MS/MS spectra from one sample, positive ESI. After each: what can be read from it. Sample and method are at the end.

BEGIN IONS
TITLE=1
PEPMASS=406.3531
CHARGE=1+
89.060 100
291.253 100 C16H35O4+ (C6H13NO lost)
151.097 98 C6H15O4+
133.086 34
85.101 26 C6H13+
406.348 23
87.044 22 C4H7O2+
273.242 7 C16H33O3+ (C6H15NO2 lost)
99.080 6 C6H11O+
107.070 6 C4H11O3+
END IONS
Best ion formula, uncertain: C22H48NO5+. This ion alone may not settle the call. Confidence 0.89. Retention time: 11.1 min.

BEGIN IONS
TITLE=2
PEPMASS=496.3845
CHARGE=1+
89.060 100 C4H9O2+
85.101 87 C6H13+
87.044 87 C4H7O2+
103.039 34 C4H7O3+
133.086 33 C6H13O3+
117.055 22 C5H9O3+
273.243 22 C16H33O3+
117.091 20 C6H13O2+
141.164 16 C10H21+
101.060 15 C5H9O2+
END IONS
C25H54NO8+; most likely C25H50O8 as [M+NH4]+. No structure assigned. Confidence 0.91. Retention time: 11.0 min.

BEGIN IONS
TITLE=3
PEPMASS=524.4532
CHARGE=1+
89.060 100
131.107 23 C7H15O2+
85.101 21 C6H13+
257.248 21 C16H33O2+
315.290 15
167.107 10 C10H15O2+
203.084 10
107.086 9 C8H11+
87.044 8 C4H7O2+
117.091 7 C6H13O2+
END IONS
C28H62NO7+; most likely C28H58O7 as [M+NH4]+. No structure assigned. Class: Organooxygen compounds. Confidence 0.95. Retention time: 11.7 min.

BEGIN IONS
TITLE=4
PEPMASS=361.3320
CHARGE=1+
89.060 100
151.097 36 C6H15O4+
85.101 35 C6H13+
119.086 30 C9H11+
129.018 17
133.086 17
120.089 16
185.081 8
241.272 5
117.091 5 C6H13O2+
END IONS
Ion formula C21H45O4+; adduct and structure open. Class: Organooxygen compounds. Confidence 1.00. Retention time: 11.6 min.

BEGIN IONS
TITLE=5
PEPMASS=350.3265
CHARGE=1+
87.044 100 C4H7O2+
85.101 25 C6H13+
151.097 23 C6H15O4+ (C13H29N lost)
89.060 21
243.232 8
103.075 7 C5H11O2+
133.086 6
333.301 6 C19H41O4+ (NH3 lost)
87.081 4
319.285 3
END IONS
C19H44NO4+; most likely C19H40O4 as [M+NH4]+. No structure assigned. Class: Organooxygen compounds. Confidence 0.96. Retention time: 10.9 min.
Ranked candidates for C19H40O4 [M+NH4]+: 2-[2-(2-tridecoxyethoxy)ethoxy]ethanol, CCCCCCCCCCCCCOCCOCCOCCO: 0.45; 2-[2-[2-(11-methyldodecoxy)ethoxy]ethoxy]ethanol, CC(C)CCCCCCCCCCOCCOCCOCCO: 0.04; other: 0.51

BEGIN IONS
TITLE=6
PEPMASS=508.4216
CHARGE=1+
85.101 100 C6H13+
89.060 85
393.321 77 C21H45O6+ (C6H13NO lost)
133.086 46
243.232 43 C15H31O2+
87.081 22 C5H11O+
185.190 21 C12H25O+
141.164 21 C10H21+
87.044 20 C4H7O2+
273.243 17 C16H33O3+
END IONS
C27H58NO7+; most likely C27H54O7 as [M+NH4]+. No structure assigned. Class: Organooxygen compounds. Confidence 0.96. Retention time: 11.2 min.

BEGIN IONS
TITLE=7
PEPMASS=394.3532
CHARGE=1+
85.101 100 C6H13+
243.232 52
103.075 48 C5H11O2+
87.081 31 C5H11O+
377.326 23 C21H45O5+ (NH3 lost)
301.274 16 C18H37O3+ (C3H11NO2 lost)
89.060 16
185.190 16 C12H25O+
133.086 15
141.164 14 C10H21+
END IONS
C21H48NO5+; most likely C21H44O5 as [M+NH4]+. No structure assigned. Class: Organooxygen compounds. Confidence 0.96. Retention time: 11.1 min.
Ranked candidates for C21H44O5 [M+NH4]+: CCCCCCCCCCOCCOCC(C)OCC(C)OCC(C)O (in silico): 0.10; other: 0.90

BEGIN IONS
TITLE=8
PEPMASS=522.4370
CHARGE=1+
89.060 100
85.101 65 C6H13+
407.337 57 C22H47O6+ (C6H13NO lost)
133.086 42
87.044 23 C4H7O2+
117.091 14 C6H13O2+
115.075 12 C6H11O2+
243.232 12 C15H31O2+
83.086 12 C6H11+
239.149 12 C10H23O6+
END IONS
C28H60NO7+; most likely C28H56O7 as [M+NH4]+. No structure assigned. Confidence 0.91. Retention time: 11.4 min.

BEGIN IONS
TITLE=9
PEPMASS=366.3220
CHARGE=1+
103.075 100 C5H11O2+
85.101 42 C6H13+
243.232 15
89.060 13
161.117 6 C8H17O3+
101.060 6 C5H9O2+
87.044 4 C4H7O2+
87.081 4
349.297 3
141.164 3
END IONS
C19H44NO5+; most likely C19H40O5 as [M+NH4]+. No structure assigned. Class: Organooxygen compounds. Confidence 0.99. Retention time: 11.1 min.

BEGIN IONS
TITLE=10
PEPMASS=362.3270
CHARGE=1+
107.070 100 C4H11O3+
247.227 77 C14H31O3+ (C6H13NO lost)
89.060 73
85.101 23 C6H13+
229.216 16 C14H29O2+ (C6H15NO2 lost)
87.044 12 C4H7O2+
99.081 11 C6H11O+
END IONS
C20H44NO4+; most likely C20H40O4 as [M+NH4]+. No structure assigned. Confidence 0.92. Retention time: 11.1 min.

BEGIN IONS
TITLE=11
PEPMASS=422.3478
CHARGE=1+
133.086 100
75.044 75 C3H7O2+
117.091 72 C6H13O2+
115.075 49 C6H11O2+
191.128 31 C9H19O4+
249.170 27 C12H25O5+ (C10H23NO lost)
213.185 25 C13H25O2+
173.117 25 C9H17O3+
97.065 16 C6H9O+
99.081 16 C6H11O+
END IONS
Best ion formula, uncertain: C22H48NO6+. Confidence 0.89. Retention time: 10.9 min.

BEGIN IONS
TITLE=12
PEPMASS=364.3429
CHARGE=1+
85.101 100 C6H13+
103.075 56 C5H11O2+
151.097 52 C6H15O4+
89.060 46
87.081 40 C5H11O+
271.263 36 C17H35O2+ (C3H11NO2 lost)
97.101 17 C7H13+
111.117 16 C8H15+
99.117 13 C7H15+
347.316 11 C20H43O4+ (NH3 lost)
END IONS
C20H46NO4+; most likely C20H42O4 as [M+NH4]+. No structure assigned. Class: Organooxygen compounds. Confidence 0.90. Retention time: 11.3 min.
Ranked candidates for C20H42O4 [M+NH4]+: 2-[2-(2-tetradecoxyethoxy)ethoxy]ethanol, CCCCCCCCCCCCCCOCCOCCOCCO: 0.10; CCCCCCCCCCCCOCCOCC(C)OCC(C)O (in silico): 0.06; other: 0.84

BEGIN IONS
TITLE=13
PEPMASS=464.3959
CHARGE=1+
143.107 100 C8H15O2+
157.122 15 C9H17O2+
85.101 11 C6H13+
89.060 11
99.080 3
END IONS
C25H54NO6+; most likely C25H50O6 as [M+NH4]+. No structure assigned. Class: Fatty Acyls. Confidence 0.97. Retention time: 11.7 min.

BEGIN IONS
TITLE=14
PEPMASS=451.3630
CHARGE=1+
85.101 100 C6H13+
89.060 97
133.086 22
103.075 21 C5H11O2+
87.081 19 C5H11O+
141.164 13 C10H21+
83.086 11 C6H11+
185.190 11 C12H25O+
99.117 10 C7H15+
87.044 10 C4H7O2+
END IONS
C24H51O7+; most likely C24H50O7 as [M+H]+. No structure assigned. Confidence 0.95. Retention time: 10.8 min.

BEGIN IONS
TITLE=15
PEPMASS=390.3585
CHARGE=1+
107.070 100 C4H11O3+
89.060 87
275.258 67 C16H35O3+ (C6H13NO lost)
85.101 18 C6H13+
87.044 15 C4H7O2+
257.248 13 C16H33O2+ (C6H15NO2 lost)
99.081 12 C6H11O+
END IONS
Best ion formula, uncertain: C22H48NO4+. Confidence 0.86. Retention time: 11.5 min.

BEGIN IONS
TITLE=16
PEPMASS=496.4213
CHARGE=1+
117.055 100 C5H9O3+
89.060 83
85.101 31 C6H13+
229.216 14 C14H29O2+
131.107 14 C7H15O2+
287.258 11
161.081 9 C7H13O4+
117.091 8 C6H13O2+
133.086 8
87.044 7 C4H7O2+
END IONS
C26H58NO7+; most likely C26H54O7 as [M+NH4]+. No structure assigned. Class: Organooxygen compounds. Confidence 0.92. Retention time: 11.1 min.
Ranked candidates for C26H54O7 [M+NH4]+: 3,6,9,12,15,18-Hexaoxadotriacontan-1-ol, CCCCCCCCCCCCCCOCCOCCOCCOCCOCCOCCO: 0.11; CCCCCCCCCCCCCOCCOCCOCCOCCOCCOCCOC: 0.05; other: 0.84

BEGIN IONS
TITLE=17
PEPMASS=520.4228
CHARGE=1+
115.075 100 C6H11O2+
191.127 31 C9H19O4+
199.133 30 C11H19O3+
155.107 30 C9H15O2+
95.086 25 C7H11+
97.065 23 C6H9O+
89.060 21
117.091 17 C6H13O2+
85.101 17 C6H13+
109.101 11 C8H13+
END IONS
C28H58NO7+; most likely C28H54O7 as [M+NH4]+. No structure assigned. Confidence 0.94. Retention time: 11.5 min.

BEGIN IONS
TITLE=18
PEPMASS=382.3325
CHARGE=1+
119.086 100 C9H11+
107.070 14 C4H11O3+
91.054 14 C7H7+
247.227 13 C14H31O3+ (C9H13N lost)
89.060 7
END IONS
Best ion formula, uncertain: C23H44NO3+. Confidence 0.65. Retention time: 11.7 min.

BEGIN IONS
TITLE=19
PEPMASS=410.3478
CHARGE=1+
103.075 100 C5H11O2+
85.101 74 C6H13+
89.060 59
117.091 20 C6H13O2+
147.102 18 C7H15O3+
287.258 16
185.190 13 C12H25O+
101.060 13 C5H9O2+
229.216 13
243.232 11
END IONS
C21H48NO6+; most likely C21H44O6 as [M+NH4]+. No structure assigned. Confidence 0.94. Retention time: 11.1 min.

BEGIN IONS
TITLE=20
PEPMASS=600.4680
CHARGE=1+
89.060 100 C4H9O2+
133.086 54 C6H13O3+
177.112 19 C8H17O4+
85.101 18 C6H13+
117.091 13 C6H13O2+
583.442 8 C30H63O10+ (NH3 lost)
257.248 7 C16H33O2+
87.044 6 C4H7O2+
97.101 4 C7H13+
415.254 4 C18H39O10+ (C12H27N lost)
END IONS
C30H66NO10+; most likely C30H62O10 as [M+NH4]+. No structure assigned. Confidence 0.95. Retention time: 10.9 min.
Ranked candidates for C30H62O10 [M+NH4]+: CCCCCCCCCCOCC(C)OCC(C)OCCOCCOCCOCCOCCOCCOCCO: 0.51; Polidocanol, CCCCCCCCCCCCOCCOCCOCCOCCOCCOCCOCCOCCOCCO: 0.03; other: 0.46

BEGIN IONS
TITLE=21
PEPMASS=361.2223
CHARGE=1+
129.018 100 C5H5O4+
185.081 51 C9H13O4+ (C9H20O3 lost)
119.086 16
120.089 9
157.013 8 C6H5O5+
139.003 5
241.272 3
111.008 3 C5H3O3+
END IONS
Neutral formula C18H32O7 ([M+H]+); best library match Tributyl citrate, SMILES CCCCOC(=O)CC(O)(CC(=O)OCCCC)C(=O)OCCCC. Belongs to Organic acids and derivatives > Carboxylic acids and derivatives. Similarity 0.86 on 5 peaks. Retention time: 10.8 min.

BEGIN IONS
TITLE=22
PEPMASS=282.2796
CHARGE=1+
282.279 100 precursor
83.086 57 C6H11+ (C12H25NO lost)
97.101 52 C7H13+ (C11H23NO lost)
247.243 47 C18H31+ (H2O + NH3 lost)
265.253 46 C18H33O+ (NH3 lost)
81.070 35 C6H9+
95.086 33 C7H11+ (C11H25NO lost)
111.117 31 C8H15+ (C10H21NO lost)
121.101 29 C9H13+ (C9H23NO lost)
135.117 29 C10H15+ (C8H21NO lost)
END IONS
C18H35NO, seen as [M+H]+: FA 18:1 amide. (fatty acid amide). Retention time: 11.3 min.

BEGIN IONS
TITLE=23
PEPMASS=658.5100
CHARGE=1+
89.060 100 C4H9O2+
85.101 59 C6H13+
133.086 26 C6H13O3+
117.091 20 C6H13O2+
229.216 19 C14H29O2+
177.112 13 C8H17O4+
87.044 12 C4H7O2+
273.243 12 C16H33O3+
185.190 10 C12H25O+
141.164 8 C10H21+
END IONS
C33H72NO11+; most likely C33H68O11 as [M+NH4]+. No structure assigned. Confidence 0.95. Retention time: 10.8 min.
Ranked candidates for C33H68O11 [M+NH4]+: CCCCCCCCCCOCC(C)OCC(C)OCC(C)OCCOCCOCCOCCOCCOCCOCCO: 0.47; C13-Alcohol-10-ethoxylate, CCCCCCCCCCCCCOCCOCCOCCOCCOCCOCCOCCOCCOCCOCCO: 0.03; other: 0.50

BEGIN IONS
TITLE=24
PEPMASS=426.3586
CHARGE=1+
119.086 100 C9H11+
291.253 16 C16H35O4+ (C9H13N lost)
91.054 15 C7H7+
89.060 15
151.097 14 C6H15O4+
133.086 5
247.206 5
END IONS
Ion formula C25H48NO4+; adduct and structure open. Confidence 0.96. Retention time: 11.6 min.

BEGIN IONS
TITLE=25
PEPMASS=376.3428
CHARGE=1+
85.101 100 C6H13+
261.243 50 C15H33O3+ (C6H13NO lost)
243.232 32 C15H31O2+ (C6H15NO2 lost)
103.075 25 C5H11O2+
199.206 18 C13H27O+ (C8H19NO3 lost)
99.117 11 C7H15+
141.164 11 C10H21+
99.080 9 C6H11O+
87.044 8 C4H7O2+
87.081 5 C5H11O+
END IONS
C21H46NO4+; most likely C21H42O4 as [M+NH4]+. No structure assigned. Confidence 0.86. Retention time: 11.4 min.

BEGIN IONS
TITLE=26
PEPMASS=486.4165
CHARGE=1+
117.091 100 C6H13O2+
193.144 67 C9H21O4+
175.133 17 C9H19O3+
109.101 9 C8H13+
115.075 9 C6H11O2+
81.070 8 C6H9+
294.281 5 C19H36NO+ (C9H20O4 lost)
83.050 5 C5H7O+
95.086 5 C7H11+
99.081 4 C6H11O+
END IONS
Precursor ion composition C28H56NO5+; no structure assigned. Retention time: 11.5 min.

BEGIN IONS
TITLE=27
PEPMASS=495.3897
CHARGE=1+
89.060 100 C4H9O2+
85.101 59 C6H13+
133.086 13 C6H13O3+
131.107 12 C7H15O2+
87.044 11 C4H7O2+
117.091 9 C6H13O2+
83.086 9 C6H11+
229.216 8 C14H29O2+
185.190 6 C12H25O+
99.117 6 C7H15+
END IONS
Ion formula C26H55O8+; adduct and structure open. Class: Organooxygen compounds. Confidence 0.98. Retention time: 10.7 min.

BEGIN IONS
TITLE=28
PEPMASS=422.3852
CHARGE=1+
85.101 100 C6H13+
89.060 85
103.075 50 C5H11O2+
349.295 44 C19H41O5+ (C4H11N lost)
271.263 35
87.081 34 C5H11O+
422.381 33 precursor
405.358 22 C23H49O5+ (NH3 lost)
97.101 17 C7H13+
329.304 16 C20H41O3+ (C3H11NO2 lost)
END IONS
C23H52NO5+; most likely C23H48O5 as [M+NH4]+. No structure assigned. Class: Organooxygen compounds. Confidence 0.92. Retention time: 11.5 min.
Ranked candidates for C23H48O5 [M+NH4]+: CCCCCCCCCCCCOCCOCC(C)OCC(C)OCC(C)O (in silico): 0.17; other: 0.83

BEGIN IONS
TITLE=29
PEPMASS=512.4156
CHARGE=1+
89.060 100 C4H9O2+
85.101 91 C6H13+
243.232 74 C15H31O2+
103.075 48 C5H11O2+
133.086 45 C6H13O3+
87.081 32 C5H11O+
177.112 28 C8H17O4+
195.123 17 C8H19O5+
185.190 16 C12H25O+
141.164 15 C10H21+
END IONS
C26H58NO8+; most likely C26H54O8 as [M+NH4]+. No structure assigned. Class: Organooxygen compounds. Confidence 0.98. Retention time: 10.8 min.
Ranked candidates for C26H54O8 [M+NH4]+: CCCCCCCCCCOCCOCC(C)OCC(C)OCCOCCOCCOCCO (in silico): 0.12; other: 0.88

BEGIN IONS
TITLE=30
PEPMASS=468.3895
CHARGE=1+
89.060 100
85.101 50 C6H13+
133.086 48
177.112 17
103.075 16 C5H11O2+
243.232 14 C15H31O2+
283.175 9 C12H27O7+ (C12H27N lost)
87.081 8 C5H11O+
451.363 7 C24H51O7+ (NH3 lost)
87.044 6 C4H7O2+
END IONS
C24H54NO7+; most likely C24H50O7 as [M+NH4]+. No structure assigned. Confidence 0.97. Retention time: 10.8 min.
Ranked candidates for C24H50O7 [M+NH4]+: CCCCCCCCCCOCC(C)OCC(C)OCCOCCOCCOCCO (in silico): 0.15; other: 0.85

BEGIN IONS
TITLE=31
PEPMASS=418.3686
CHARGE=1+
154.123 100 C9H16NO+
93.070 39 C7H9+
119.086 30 C9H11+
136.112 27 C9H14N+
95.086 19 C7H11+
137.096 16 C9H13O+
109.101 14 C8H13+
91.054 12 C7H7+
282.279 11 C18H36NO+ (C9H12O lost)
111.081 7 C7H11O+
END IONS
Best ion formula, uncertain: C27H48NO2+. Confidence 0.60. Retention time: 11.7 min.

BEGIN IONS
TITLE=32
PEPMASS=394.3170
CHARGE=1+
85.101 100 C6H13+
89.060 61 C4H9O2+
103.075 58 C5H11O2+
243.232 42 C15H31O2+ (C5H13NO4 lost)
117.091 40 C6H13O2+
133.086 38 C6H13O3+
377.326 37
195.123 29 C8H19O5+ (C12H25NO lost)
87.081 27 C5H11O+
209.138 16 C9H21O5+ (C11H23NO lost)
END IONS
C20H44NO6+; most likely C20H40O6 as [M+NH4]+. No structure assigned. Class: Carboxylic acids and derivatives. Confidence 0.93. Retention time: 11.0 min.

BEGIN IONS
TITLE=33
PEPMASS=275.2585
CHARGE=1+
85.101 100 C6H13+ (C10H22O3 lost)
89.060 25
107.070 13 C4H11O3+ (C12H24 lost)
210.067 7
75.957 6
172.202 6
81.070 6 C6H9+ (C10H26O3 lost)
131.935 6
END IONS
C16H35O3+; most likely C16H34O3 as [M+H]+. No structure assigned. Class: Organooxygen compounds. Confidence 0.97. Retention time: 11.0 min.
Ranked candidates for C16H34O3 [M+H]+: 2-(2-dodecoxyethoxy)ethanol, CCCCCCCCCCCCOCCOCCO: 0.30; other: 0.70

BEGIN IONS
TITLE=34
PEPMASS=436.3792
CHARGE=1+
172.133 100 C9H18NO2+
154.123 77 C9H16NO+
109.101 14 C8H13+
137.096 4
95.086 4 C7H11+
418.369 4
111.117 3 C8H15+
119.086 3
END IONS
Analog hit: FA 18:1 amide of gamma-aminobutyric acid | [M+H]+ | delta +68.0626 | +C5H8. That gives C27H49NO3 ([M+H]+). The link is tentative. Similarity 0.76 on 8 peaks. Retention time: 11.5 min.

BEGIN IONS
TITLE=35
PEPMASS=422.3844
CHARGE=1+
89.060 100
422.382 92 precursor
85.101 69 C6H13+
117.055 65 C5H9O3+
377.327 59 C21H45O5+ (C2H7N lost)
129.091 35 C7H13O2+
127.112 33 C8H15O+
115.075 28 C6H11O2+
133.086 19
257.248 18
END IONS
C23H52NO5+; most likely C23H48O5 as [M+NH4]+. No structure assigned. Class: Organooxygen compounds. Confidence 0.91. Retention time: 11.1 min.
Ranked candidates for C23H48O5 [M+NH4]+: 2-[2-[2-(2-pentadecoxyethoxy)ethoxy]ethoxy]ethanol, CCCCCCCCCCCCCCCOCCOCCOCCOCCO: 0.06; CCCCCCCCCCCCOCCOCCOCCOCCOC(C)C: 0.05; other: 0.89

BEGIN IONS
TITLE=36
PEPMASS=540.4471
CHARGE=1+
85.101 100 C6H13+
89.060 72
273.243 33 C16H33O3+
185.190 24 C12H25O+
418.995 21
117.091 20 C6H13O2+
141.164 19 C10H21+
99.117 14 C7H15+
175.133 13 C9H19O3+
229.216 13 C14H29O2+
END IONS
C28H62NO8+; most likely C28H58O8 as [M+NH4]+. No structure assigned. Confidence 0.95. Retention time: 11.1 min.

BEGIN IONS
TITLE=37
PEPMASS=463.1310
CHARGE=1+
299.062 100 C16H9F2N2O2+ (C7H13FOS lost)
225.043 57
223.064 54
167.056 18
285.011 17
355.072 17
91.058 16 C4H11S+
281.051 10 C16H7F2N2O+ (C7H15FO2S lost)
149.045 9
85.065 7 C5H9O+
END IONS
Ion formula C23H22F3N2O3S+; adduct and structure open. Confidence 0.97. Retention time: 10.9 min.

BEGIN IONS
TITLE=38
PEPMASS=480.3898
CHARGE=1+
213.185 100 C13H25O2+
117.091 39 C6H13O2+
115.076 23 C6H11O2+
133.086 19
75.044 18 C3H7O2+
175.133 13 C9H19O3+
85.101 9 C6H13+
81.070 9 C6H9+
95.086 9 C7H11+
173.118 9 C9H17O3+
END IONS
C25H54NO7+; most likely C25H50O7 as [M+NH4]+. No structure assigned. Confidence 0.97. Retention time: 11.1 min.

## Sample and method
Source given for the study: environmental samples
Instrument: Q Exactive
Preparation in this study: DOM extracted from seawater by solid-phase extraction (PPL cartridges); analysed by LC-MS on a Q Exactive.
Setting: coral reef
Method: Q Exactive LC-MS
Material: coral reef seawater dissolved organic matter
Extract: solid-phase extraction (PPL)
Dataset: DOM - Curacao Coral Reef
Accession: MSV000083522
